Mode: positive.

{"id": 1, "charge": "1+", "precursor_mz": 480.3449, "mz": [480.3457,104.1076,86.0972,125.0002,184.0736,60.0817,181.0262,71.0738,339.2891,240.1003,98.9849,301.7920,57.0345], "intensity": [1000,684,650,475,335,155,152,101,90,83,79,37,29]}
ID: C24H51NO6P+; most likely C24H50NO6P as [M+H]+. No structure assigned. Class: Glycerophospholipids. Retention time: 1.8 min. Energy setting: 40.
Peak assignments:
57.0345 C3H5O+
60.0817 C3H10N+
86.0972 C5H12N+
98.9849 H4O4P+
104.1076 C5H14NO+
125.0002 C2H6O4P+
181.0262 C5H10O5P+
184.0736 C5H15NO4P+
240.1003 C8H19NO5P+
480.3457 C24H51NO6P+ (precursor)

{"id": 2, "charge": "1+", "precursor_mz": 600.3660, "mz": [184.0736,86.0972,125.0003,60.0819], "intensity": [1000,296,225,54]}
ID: Ion formula probably C31H55NO8P+. Retention time: 1.8 min. Energy setting: 40.
Peak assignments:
60.0819 C3H10N+
86.0972 C5H12N+
125.0003 C2H6O4P+
184.0736 C5H15NO4P+

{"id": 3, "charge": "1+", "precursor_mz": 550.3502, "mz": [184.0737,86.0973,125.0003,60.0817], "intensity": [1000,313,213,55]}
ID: Ion formula C27H53NO8P+; adduct and structure open. Class: Glycerophospholipids. Retention time: 1.8 min. Energy setting: 40.
Peak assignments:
60.0817 C3H10N+
86.0973 C5H12N+
125.0003 C2H6O4P+
184.0737 C5H15NO4P+

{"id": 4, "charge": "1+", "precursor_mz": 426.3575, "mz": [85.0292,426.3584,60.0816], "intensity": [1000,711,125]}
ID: Ion formula C25H48NO4+; adduct and structure open. Class: Fatty Acyls. Retention time: 1.8 min. Energy setting: 40.
Peak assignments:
60.0816 C3H10N+
85.0292 C4H5O2+
426.3584 C25H48NO4+ (precursor)

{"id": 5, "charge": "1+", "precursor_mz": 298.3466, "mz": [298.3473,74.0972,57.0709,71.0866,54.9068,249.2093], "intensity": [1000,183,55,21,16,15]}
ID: Ion formula C20H44N+; adduct and structure open. Class: Organonitrogen compounds. Retention time: 1.8 min. Energy setting: 40.
Peak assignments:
57.0709 C4H9+
71.0866 C5H11+
74.0972 C4H12N+
298.3473 C20H44N+ (precursor)

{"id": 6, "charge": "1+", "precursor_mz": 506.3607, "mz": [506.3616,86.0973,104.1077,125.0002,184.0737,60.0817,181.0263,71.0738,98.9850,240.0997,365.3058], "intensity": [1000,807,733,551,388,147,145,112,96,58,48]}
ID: C26H53NO6P+; most likely C26H52NO6P as [M+H]+. No structure assigned. Class: Glycerophospholipids. Retention time: 1.9 min. Energy setting: 40.
Peak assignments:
60.0817 C3H10N+
86.0973 C5H12N+
98.9850 H4O4P+
104.1077 C5H14NO+
125.0002 C2H6O4P+
181.0263 C5H10O5P+
184.0737 C5H15NO4P+
506.3616 C26H53NO6P+ (precursor)

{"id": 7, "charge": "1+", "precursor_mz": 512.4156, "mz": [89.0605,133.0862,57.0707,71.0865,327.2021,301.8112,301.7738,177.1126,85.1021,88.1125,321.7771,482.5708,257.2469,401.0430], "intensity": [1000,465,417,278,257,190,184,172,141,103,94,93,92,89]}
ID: C26H58NO8+; most likely C26H54O8 as [M+NH4]+. No structure assigned. Class: Organooxygen compounds. Retention time: 2.0 min. Energy setting: 40.
Chance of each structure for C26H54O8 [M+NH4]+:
Dodecylheptaglycol, CCCCCCCCCCCCOCCOCCOCCOCCOCCOCCOCCO: 0.54
not listed: 0.46
Peak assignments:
57.0707 C4H9+
71.0865 C5H11+
85.1021 C6H13+
89.0605 C4H9O2+
133.0862 C6H13O3+
177.1126 C8H17O4+

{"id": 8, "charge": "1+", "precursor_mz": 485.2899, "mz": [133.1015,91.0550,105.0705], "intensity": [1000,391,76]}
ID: C29H40O6, [M+H]+: CCCc1ccc(C2OC(CCC)C3OC(c4ccc(CCC)cc4)OC(C(O)CO)C3O2)cc1 or an isomer (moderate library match). (Benzenoids > Benzene and substituted derivatives). Retention time: 2.0 min. Energy setting: 40.
Peak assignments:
91.0550 C7H7+
105.0705 C8H9+
133.1015 C10H13+

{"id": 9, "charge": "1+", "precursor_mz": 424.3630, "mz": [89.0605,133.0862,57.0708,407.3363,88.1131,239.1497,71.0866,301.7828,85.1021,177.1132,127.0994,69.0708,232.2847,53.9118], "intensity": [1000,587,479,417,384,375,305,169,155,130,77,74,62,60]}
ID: Ion formula C22H50NO6+; adduct and structure open. Class: Organooxygen compounds. Retention time: 2.0 min. Energy setting: 40.
Peak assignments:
57.0708 C4H9+
69.0708 C5H9+
71.0866 C5H11+
85.1021 C6H13+
239.1497 C10H23O6+ (loss of C12H27N)

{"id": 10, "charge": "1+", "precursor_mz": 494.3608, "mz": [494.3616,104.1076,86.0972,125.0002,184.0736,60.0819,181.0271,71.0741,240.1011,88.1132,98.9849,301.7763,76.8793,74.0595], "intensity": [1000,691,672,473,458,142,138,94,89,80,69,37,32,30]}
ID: Lipid LPC O-17:1 (C25H52NO6P, [M+H]+); chains and positions are not fixed. Retention time: 2.0 min. Energy setting: 40.
Peak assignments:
60.0819 C3H10N+
86.0972 C5H12N+
88.1132 C5H14N+
98.9849 H4O4P+
104.1076 C5H14NO+
125.0002 C2H6O4P+
181.0271 C5H10O5P+
184.0736 C5H15NO4P+
240.1011 C8H19NO5P+
494.3616 C25H53NO6P+ (precursor)

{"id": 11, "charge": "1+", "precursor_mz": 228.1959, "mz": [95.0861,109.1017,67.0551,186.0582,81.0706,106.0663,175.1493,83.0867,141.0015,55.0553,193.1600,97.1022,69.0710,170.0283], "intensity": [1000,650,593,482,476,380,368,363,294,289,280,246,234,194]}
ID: Ion formula C13H26NO2+; adduct and structure open. Retention time: 2.1 min. Energy setting: 40.
Peak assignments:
55.0553 C4H7+ (loss of C9H19NO2)
67.0551 C5H7+ (loss of C8H19NO2)
69.0710 C5H9+ (loss of C8H17NO2)
81.0706 C6H9+ (loss of C7H17NO2)
83.0867 C6H11+ (loss of C7H15NO2)
95.0861 C7H11+ (loss of C6H15NO2)
97.1022 C7H13+ (loss of C6H13NO2)
106.0663 C7H8N+ (loss of C6H18O2)
109.1017 C8H13+ (loss of C5H13NO2)
175.1493 C13H19+ (loss of 2 H2O + NH3)
193.1600 C13H21O+ (loss of H2O + NH3)

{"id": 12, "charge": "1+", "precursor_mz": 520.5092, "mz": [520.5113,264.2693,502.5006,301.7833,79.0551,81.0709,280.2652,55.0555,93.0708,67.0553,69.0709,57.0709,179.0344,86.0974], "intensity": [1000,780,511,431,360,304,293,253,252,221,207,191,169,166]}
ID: Level 3: Cer 18:1;O2/16:0 | C34H67NO3 | [M+H-H2O]+. Double-bond positions are not determined. Retention time: 2.1 min. Energy setting: 40.
Peak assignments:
55.0555 C4H7+
57.0709 C4H9+
67.0553 C5H7+
69.0709 C5H9+
79.0551 C6H7+
81.0709 C6H9+
93.0708 C7H9+
280.2652 C18H34NO+
502.5006 C34H64NO+ (loss of H2O)
520.5113 C34H66NO2+ (precursor)

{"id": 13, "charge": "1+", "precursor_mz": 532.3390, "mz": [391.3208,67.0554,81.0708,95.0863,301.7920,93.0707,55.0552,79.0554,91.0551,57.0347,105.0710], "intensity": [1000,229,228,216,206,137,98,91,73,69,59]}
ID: [M+H]+ of LPE 22:3, C27H50NO7P (rule-based lipid annotation). Double-bond position and branching are not determined. Retention time: 2.1 min. Energy setting: 40.
Peak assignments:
55.0552 C4H7+
57.0347 C3H5O+
67.0554 C5H7+
79.0554 C6H7+
81.0708 C6H9+
91.0551 C7H7+
93.0707 C7H9+
95.0863 C7H11+
105.0710 C8H9+

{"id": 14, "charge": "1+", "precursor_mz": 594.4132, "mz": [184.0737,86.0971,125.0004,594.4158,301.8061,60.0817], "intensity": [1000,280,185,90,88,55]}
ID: C30H61NO8P+; most likely C30H60NO8P as [M+H]+. No structure assigned. Class: Glycerophospholipids. Retention time: 2.2 min. Energy setting: 40.
Peak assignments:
60.0817 C3H10N+
86.0971 C5H12N+
125.0004 C2H6O4P+
184.0737 C5H15NO4P+
594.4158 C30H61NO8P+ (precursor)

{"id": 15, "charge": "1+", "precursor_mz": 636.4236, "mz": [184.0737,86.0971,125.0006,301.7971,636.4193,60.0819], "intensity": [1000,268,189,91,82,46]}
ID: Ion formula C32H63NO9P+; adduct and structure open. Class: Glycerophospholipids. Retention time: 2.2 min. Energy setting: 40.
Peak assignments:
60.0819 C3H10N+
86.0971 C5H12N+
125.0006 C2H6O4P+
184.0737 C5H15NO4P+

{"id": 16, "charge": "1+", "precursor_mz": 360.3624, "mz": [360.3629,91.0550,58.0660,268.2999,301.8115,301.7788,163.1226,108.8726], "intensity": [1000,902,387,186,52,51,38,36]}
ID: Cetalkonium, CCCCCCCCCCCCCCCC[N+](C)(C)Cc1ccccc1 or a close isomer (C25H46N, [M]+). Class: Benzene and substituted derivatives. Retention time: 2.3 min. Energy setting: 40.
Chance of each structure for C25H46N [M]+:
Cetalkonium, CCCCCCCCCCCCCCCC[N+](C)(C)Cc1ccccc1: 0.97
not listed: 0.03
Peak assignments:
58.0660 C3H8N+
91.0550 C7H7+
360.3629 C25H46N+ (precursor)

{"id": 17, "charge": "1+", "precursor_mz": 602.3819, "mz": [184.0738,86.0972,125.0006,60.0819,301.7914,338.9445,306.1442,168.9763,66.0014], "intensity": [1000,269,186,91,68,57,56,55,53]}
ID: Ion formula probably C31H57NO8P+. Retention time: 2.3 min. Energy setting: 40.
Peak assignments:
60.0819 C3H10N+
86.0972 C5H12N+
125.0006 C2H6O4P+
184.0738 C5H15NO4P+

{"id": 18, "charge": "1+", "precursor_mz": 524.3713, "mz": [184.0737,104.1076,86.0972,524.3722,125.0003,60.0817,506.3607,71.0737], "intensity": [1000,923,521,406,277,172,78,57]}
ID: Lipid: LPC 18:0 (C26H54NO7P, [M+H]+). Branching and the place of the chain on the backbone are not determined. Retention time: 2.3 min. Energy setting: 40.
Peak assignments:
60.0817 C3H10N+
86.0972 C5H12N+
104.1076 C5H14NO+
125.0003 C2H6O4P+
184.0737 C5H15NO4P+
524.3722 C26H55NO7P+ (precursor)

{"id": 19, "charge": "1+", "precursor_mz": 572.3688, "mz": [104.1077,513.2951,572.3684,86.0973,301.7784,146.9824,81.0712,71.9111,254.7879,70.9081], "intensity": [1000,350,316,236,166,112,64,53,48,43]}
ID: C28H56NNaO7P+; most likely C28H56NO7P as [M+Na]+. No structure assigned. Class: Glycerophospholipids. Retention time: 2.4 min. Energy setting: 40.
Peak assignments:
81.0712 C6H9+
86.0973 C5H12N+
104.1077 C5H14NO+
146.9824 C2H5NaO4P+
572.3684 C28H56NNaO7P+ (precursor)

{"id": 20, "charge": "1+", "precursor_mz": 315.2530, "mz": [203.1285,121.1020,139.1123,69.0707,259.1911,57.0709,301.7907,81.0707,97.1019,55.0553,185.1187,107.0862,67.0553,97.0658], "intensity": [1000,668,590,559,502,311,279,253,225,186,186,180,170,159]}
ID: [M+H]+, C18H34O4, CCCCOC(=O)CCCCCCCCC(=O)OCCCC, Dibutyl sebacate [level 2]. Belongs to Lipids and lipid-like molecules / Fatty Acyls. Retention time: 2.5 min. Energy setting: 40.
Peak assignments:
55.0553 C4H7+
57.0709 C4H9+ (*CCCC)
67.0553 C5H7+
69.0707 C5H9+
81.0707 C6H9+
97.0658 C6H9O+
97.1019 C7H13+
107.0862 C8H11+
121.1020 C9H13+ (loss of C9H22O4)
139.1123 C9H15O+ (loss of C9H20O3)
185.1187 C10H17O3+ (loss of C8H18O)
203.1285 C10H19O4+ (loss of C8H16)
259.1911 C14H27O4+ (*OC(=O)CCCCCCCCC(=O)OCCCC)

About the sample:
Organism or sample type: Homo sapiens; Rickettsia parkeri
Instrument: Thermo Q Exactive HF hybrid Orbitrap
Study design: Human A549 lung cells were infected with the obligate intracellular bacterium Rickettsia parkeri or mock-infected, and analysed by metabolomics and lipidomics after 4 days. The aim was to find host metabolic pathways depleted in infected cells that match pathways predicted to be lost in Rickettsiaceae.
Sample metadata: time: 4 days; material: A549 cells; strain: A549; treatment: Rickettsia parkeri infection
Data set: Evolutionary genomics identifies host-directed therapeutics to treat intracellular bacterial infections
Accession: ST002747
